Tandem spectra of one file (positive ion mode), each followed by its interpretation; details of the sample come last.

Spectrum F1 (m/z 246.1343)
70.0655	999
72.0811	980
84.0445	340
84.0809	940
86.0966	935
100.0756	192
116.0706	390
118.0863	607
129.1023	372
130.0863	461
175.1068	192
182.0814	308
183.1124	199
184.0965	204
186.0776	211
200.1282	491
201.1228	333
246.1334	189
Main product ions: 72.0811 C4H10N+, 70.0655 C4H8N+. Likely formula C11H19NO5 ([M+H]+, ion C11H20NO5+). Class: Carboxylic acids and derivatives. RT 0.5 min.

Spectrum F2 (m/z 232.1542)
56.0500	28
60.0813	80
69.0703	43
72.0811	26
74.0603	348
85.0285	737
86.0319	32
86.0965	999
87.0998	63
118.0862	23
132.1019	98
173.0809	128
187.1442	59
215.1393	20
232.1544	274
[M+H]+ of CAR 4:0, C11H21NO4 (rule-based lipid annotation). RT 0.7 min.

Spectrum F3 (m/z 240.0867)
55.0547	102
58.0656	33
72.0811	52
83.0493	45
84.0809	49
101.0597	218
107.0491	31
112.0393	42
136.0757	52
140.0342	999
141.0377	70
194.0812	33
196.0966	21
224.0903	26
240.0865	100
Fragment formulas: 140.0342 C6H6NO3+, 101.0597 C5H9O2+. The ion is C11H14NO5+. Class: Pyridines and derivatives. RT 0.4 min.

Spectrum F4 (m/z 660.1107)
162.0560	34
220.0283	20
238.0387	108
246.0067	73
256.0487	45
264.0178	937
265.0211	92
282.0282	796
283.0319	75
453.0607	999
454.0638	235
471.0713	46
Unassigned. RT 1.6 min.

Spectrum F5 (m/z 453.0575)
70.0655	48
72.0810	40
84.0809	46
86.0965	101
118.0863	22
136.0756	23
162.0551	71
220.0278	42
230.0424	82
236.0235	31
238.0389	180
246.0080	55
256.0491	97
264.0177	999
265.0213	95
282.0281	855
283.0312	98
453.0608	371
No annotation. RT 1.7 min.

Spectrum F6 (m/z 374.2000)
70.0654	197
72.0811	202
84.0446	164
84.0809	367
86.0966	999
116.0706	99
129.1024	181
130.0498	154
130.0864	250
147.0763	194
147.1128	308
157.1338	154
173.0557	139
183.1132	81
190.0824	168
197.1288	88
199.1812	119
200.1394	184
Assigned ions: 86.0966 C5H12N+, 84.0809 C5H10N+. Likely formula C15H27N5O6 ([M+H]+, ion C15H28N5O6+). Class: Polypeptides. RT 0.5 min.

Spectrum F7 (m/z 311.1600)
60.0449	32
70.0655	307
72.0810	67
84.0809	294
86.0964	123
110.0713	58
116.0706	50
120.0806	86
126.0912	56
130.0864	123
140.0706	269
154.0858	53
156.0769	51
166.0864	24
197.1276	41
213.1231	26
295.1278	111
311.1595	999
Fragment formulas: 140.0706 C7H10NO2+, 84.0809 C5H10N+, 70.0655 C4H8N+. Tentative composition C15H23N2O5+. RT 1.1 min.

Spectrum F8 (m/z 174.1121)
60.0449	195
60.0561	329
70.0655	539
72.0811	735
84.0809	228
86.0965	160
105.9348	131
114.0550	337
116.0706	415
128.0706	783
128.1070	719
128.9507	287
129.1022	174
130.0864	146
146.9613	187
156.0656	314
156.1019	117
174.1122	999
Main product ions: 128.1070 C7H14NO+, 128.0706 C6H10NO2+, 116.0706 C5H10NO2+, 114.0550 C5H8NO2+, 72.0811 C4H10N+, 70.0655 C4H8N+. Likely formula C8H15NO3 ([M+H]+, ion C8H16NO3+). RT 0.4 min.

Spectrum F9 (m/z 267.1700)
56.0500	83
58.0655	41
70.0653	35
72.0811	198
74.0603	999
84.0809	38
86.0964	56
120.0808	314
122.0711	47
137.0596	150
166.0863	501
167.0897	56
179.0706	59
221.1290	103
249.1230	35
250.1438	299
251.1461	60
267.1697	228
Fragment formulas: 166.0863 C9H12NO2+, 74.0603 C3H8NO+. The ion is C14H23N2O3+. Class: Phenols. RT 1.1 min.

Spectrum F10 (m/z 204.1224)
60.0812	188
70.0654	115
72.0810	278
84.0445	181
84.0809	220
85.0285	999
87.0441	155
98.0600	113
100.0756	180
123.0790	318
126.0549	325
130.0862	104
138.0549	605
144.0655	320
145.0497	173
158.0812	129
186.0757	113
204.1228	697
Peaks explained: 144.0655 C6H10NO3+, 138.0549 C7H8NO2+, 126.0549 C6H8NO2+, 85.0285 C4H5O2+. The ion is C9H18NO4+. RT 0.3 min.

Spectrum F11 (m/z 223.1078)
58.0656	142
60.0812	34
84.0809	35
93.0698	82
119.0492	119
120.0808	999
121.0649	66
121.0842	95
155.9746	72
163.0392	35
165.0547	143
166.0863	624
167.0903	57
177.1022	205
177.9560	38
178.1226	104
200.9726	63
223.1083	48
Diagnostic: 120.0808 phenylalanine immonium. [M+H]+ of Glycyl-L-phenylalanine (C11H14N2O3); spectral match. NCC(=O)NC(Cc1ccccc1)C(=O)O Stereochemistry is not determined. (Organic acids and derivatives > Carboxylic acids and derivatives). RT 0.9 min.

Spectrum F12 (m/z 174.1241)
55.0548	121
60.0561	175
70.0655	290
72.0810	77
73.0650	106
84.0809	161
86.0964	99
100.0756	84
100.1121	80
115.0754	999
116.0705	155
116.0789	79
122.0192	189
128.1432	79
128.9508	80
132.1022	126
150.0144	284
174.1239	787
Peaks explained: 115.0754 C6H11O2+, 84.0809 C5H10N+, 70.0655 C4H8N+. Likely formula C7H15N3O2 ([M+H]+, ion C7H16N3O2+). RT 0.6 min.

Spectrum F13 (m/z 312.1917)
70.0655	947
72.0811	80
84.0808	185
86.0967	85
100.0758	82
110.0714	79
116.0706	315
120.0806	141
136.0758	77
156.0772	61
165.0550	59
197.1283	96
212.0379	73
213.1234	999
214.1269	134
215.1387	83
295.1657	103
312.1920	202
Fragment formulas: 213.1234 C10H17N2O3+, 70.0655 C4H8N+. Likely formula C15H25N3O4 ([M+H]+, ion C15H26N3O4+). RT 0.6 min.
Chance of each structure for C15H25N3O4 [M+H]+: 0.16 NCCCCC(=O)N1CCCC1C(=O)N1CCCC1C(=O)O (in silico); 0.08 Val-pro-pro, CC(C)C(N)C(=O)N1CCCC1C(=O)N1CCCC1C(=O)O; 0.76 none of these

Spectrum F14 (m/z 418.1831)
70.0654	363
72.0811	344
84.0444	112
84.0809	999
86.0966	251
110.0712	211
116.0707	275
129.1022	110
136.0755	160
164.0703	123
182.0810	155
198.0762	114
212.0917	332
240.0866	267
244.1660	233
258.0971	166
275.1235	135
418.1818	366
Main product ions: 240.0866 C11H14NO5+, 212.0917 C10H14NO4+, 116.0707 C5H10NO2+, 84.0809 C5H10N+, 72.0811 C4H10N+, 70.0654 C4H8N+. Likely formula C17H27N3O9 ([M+H]+, ion C17H28N3O9+). Class: Carboxylic acids and derivatives. RT 0.4 min.

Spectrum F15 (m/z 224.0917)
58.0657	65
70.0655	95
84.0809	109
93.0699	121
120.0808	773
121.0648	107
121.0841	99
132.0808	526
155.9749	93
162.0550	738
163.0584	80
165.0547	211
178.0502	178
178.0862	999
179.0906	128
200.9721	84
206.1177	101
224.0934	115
Likely formula C11H13NO4 ([M+H]+, ion C11H14NO4+). Class: Carboxylic acids and derivatives. RT 0.6 min.

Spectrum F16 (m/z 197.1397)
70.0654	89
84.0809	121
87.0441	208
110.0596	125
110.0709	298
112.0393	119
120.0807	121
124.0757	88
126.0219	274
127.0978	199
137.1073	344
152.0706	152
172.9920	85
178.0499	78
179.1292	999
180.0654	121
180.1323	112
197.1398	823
Fragments: 179.1292 C9H15N4+, 137.1073 C8H13N2+. The ion is C9H17N4O+. RT 0.4 min.

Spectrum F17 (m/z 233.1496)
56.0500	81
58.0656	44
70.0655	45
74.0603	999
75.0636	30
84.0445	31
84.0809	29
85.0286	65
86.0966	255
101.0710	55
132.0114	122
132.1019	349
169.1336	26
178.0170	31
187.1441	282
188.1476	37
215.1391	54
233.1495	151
Assigned ions: 187.1441 C9H19N2O2+, 132.1019 C6H14NO2+, 86.0966 C5H12N+, 74.0603 C3H8NO+. The ion is C10H21N2O4+. Class: Carboxylic acids and derivatives. RT 0.6 min.

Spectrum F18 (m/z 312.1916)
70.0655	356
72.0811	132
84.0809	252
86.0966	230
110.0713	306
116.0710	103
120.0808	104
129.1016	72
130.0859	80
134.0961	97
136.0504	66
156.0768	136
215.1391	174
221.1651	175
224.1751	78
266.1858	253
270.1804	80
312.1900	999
Fragment formulas: 266.1858 C14H24N3O2+, 110.0713 C5H8N3+, 84.0809 C5H10N+, 70.0655 C4H8N+. Best formula C15H25N3O4 as [M+H]+; not identified further. RT 1.6 min.

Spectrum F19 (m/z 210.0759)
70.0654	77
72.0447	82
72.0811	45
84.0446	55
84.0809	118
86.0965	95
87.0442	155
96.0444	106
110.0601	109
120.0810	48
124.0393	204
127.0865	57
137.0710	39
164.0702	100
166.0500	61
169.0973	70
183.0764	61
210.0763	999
The ion is C10H12NO4+. RT 0.3 min.

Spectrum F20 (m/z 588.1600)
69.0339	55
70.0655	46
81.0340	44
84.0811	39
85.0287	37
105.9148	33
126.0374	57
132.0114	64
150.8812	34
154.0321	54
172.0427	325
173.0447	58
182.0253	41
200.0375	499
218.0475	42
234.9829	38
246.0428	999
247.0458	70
Unknown. RT 0.7 min.

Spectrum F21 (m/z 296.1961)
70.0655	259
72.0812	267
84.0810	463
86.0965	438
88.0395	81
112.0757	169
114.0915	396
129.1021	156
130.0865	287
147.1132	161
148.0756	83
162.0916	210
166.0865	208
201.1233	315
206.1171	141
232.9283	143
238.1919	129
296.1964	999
Assigned ions: 201.1233 C9H17N2O3+, 114.0915 C6H12NO+, 86.0965 C5H12N+, 84.0810 C5H10N+. C15H26N3O3+ fits the precursor and fragments; [M+H]+ of C15H25N3O3. Structure not assigned. RT 1.0 min.

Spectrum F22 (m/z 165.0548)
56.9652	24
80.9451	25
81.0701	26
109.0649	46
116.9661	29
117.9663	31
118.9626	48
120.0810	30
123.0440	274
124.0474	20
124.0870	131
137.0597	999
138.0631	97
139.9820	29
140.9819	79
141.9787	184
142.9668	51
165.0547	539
Peaks explained: 137.0597 C8H9O2+, 123.0440 C7H7O2+, 109.0649 C7H9O+. The ion is C9H9O3+. RT 1.3 min.

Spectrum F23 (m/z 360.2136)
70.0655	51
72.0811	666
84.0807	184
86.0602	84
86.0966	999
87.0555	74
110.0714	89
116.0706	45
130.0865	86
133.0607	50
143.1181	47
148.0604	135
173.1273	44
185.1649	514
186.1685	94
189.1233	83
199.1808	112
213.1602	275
Peaks explained: 213.1602 C11H21N2O2+, 185.1649 C10H21N2O+, 86.0966 C5H12N+, 72.0811 C4H10N+. Likely formula C16H29N3O6 ([M+H]+, ion C16H30N3O6+). RT 0.8 min.
Chance of each structure for C16H29N3O6 [M+H]+: 0.08 Leu-Val-Glu, CC(C)CC(N)C(=O)NC(C(=O)NC(CCC(=O)O)C(=O)O)C(C)C; 0.06 Val-Leu-Glu, CC(C)CC(NC(=O)C(N)C(C)C)C(=O)NC(CCC(=O)O)C(=O)O; 0.86 none of these

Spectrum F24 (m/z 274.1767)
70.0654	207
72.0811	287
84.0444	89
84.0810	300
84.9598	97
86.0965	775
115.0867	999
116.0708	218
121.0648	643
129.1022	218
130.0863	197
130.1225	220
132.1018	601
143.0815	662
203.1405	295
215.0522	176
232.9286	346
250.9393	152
Assigned ions: 115.0867 C5H11N2O+, 86.0965 C5H12N+. Likely formula C12H23N3O4 ([M+H]+, ion C12H24N3O4+). RT 1.0 min.

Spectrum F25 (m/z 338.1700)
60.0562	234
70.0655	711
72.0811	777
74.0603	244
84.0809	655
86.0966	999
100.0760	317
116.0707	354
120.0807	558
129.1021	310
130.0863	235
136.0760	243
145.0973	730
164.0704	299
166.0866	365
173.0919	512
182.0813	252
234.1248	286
Peaks explained: 145.0973 C6H13N2O2+, 86.0966 C5H12N+, 72.0811 C4H10N+, 70.0655 C4H8N+. Likely formula C16H23N3O5 ([M+H]+, ion C16H24N3O5+). RT 1.6 min.

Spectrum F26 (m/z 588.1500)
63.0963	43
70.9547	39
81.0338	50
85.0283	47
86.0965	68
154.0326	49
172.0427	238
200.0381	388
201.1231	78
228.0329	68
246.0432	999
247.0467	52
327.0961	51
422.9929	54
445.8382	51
No confident match or formula. RT 0.9 min.

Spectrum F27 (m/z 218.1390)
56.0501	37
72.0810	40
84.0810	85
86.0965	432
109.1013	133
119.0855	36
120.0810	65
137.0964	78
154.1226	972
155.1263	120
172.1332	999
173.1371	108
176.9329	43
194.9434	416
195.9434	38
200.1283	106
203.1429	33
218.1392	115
The ion is C10H20NO4+. Class: Carboxylic acids and derivatives. RT 1.3 min.

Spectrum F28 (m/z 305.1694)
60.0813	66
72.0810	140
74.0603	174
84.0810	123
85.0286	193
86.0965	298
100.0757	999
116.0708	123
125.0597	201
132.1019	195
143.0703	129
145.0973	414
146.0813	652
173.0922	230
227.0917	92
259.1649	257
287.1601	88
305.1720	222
Peaks explained: 146.0813 C6H12NO3+, 100.0757 C5H10NO+. Likely formula C13H24N2O6 ([M+H]+, ion C13H25N2O6+). Class: Carboxylic acids and derivatives. RT 1.1 min.
Chance of each structure for C13H24N2O6 [M+H]+: 0.05 CCC(C)C(NC(=O)C(NC(C)C(=O)O)C(C)O)C(=O)O (in silico); 0.05 CCC(C)C(NC(=O)C(C)NC(C(=O)O)C(C)O)C(=O)O (in silico); 0.90 none of these

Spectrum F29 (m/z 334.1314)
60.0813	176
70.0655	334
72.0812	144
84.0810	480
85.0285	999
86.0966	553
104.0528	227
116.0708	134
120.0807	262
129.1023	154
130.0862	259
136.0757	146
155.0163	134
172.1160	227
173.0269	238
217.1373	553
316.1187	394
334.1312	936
Main product ions: 130.0862 C6H12NO2+, 120.0807 C8H10N+, 86.0966 C5H12N+, 85.0285 C4H5O2+, 84.0810 C5H10N+, 70.0655 C4H8N+. Likely formula C14H23NO6S ([M+H]+, ion C14H24NO6S+). Class: Fatty Acyls. RT 1.5 min.

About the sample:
Source: Mus musculus
Mass spectrometer: Q Exactive
Study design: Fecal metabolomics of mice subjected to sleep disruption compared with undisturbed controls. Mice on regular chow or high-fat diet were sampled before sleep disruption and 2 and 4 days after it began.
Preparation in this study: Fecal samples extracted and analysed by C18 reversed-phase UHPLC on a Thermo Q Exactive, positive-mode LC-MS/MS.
Method: C18 RP UHPLC, Q Exactive, positive mode
Time: day 4 of sleep disruption
Strain: C57BL/6N
Latitude and longitude as deposited: 42.06 N, 87.67 W
Treatment: sleep disruption
Medium: regular chow diet
Material: feces
Dataset: ONR MouseStudy
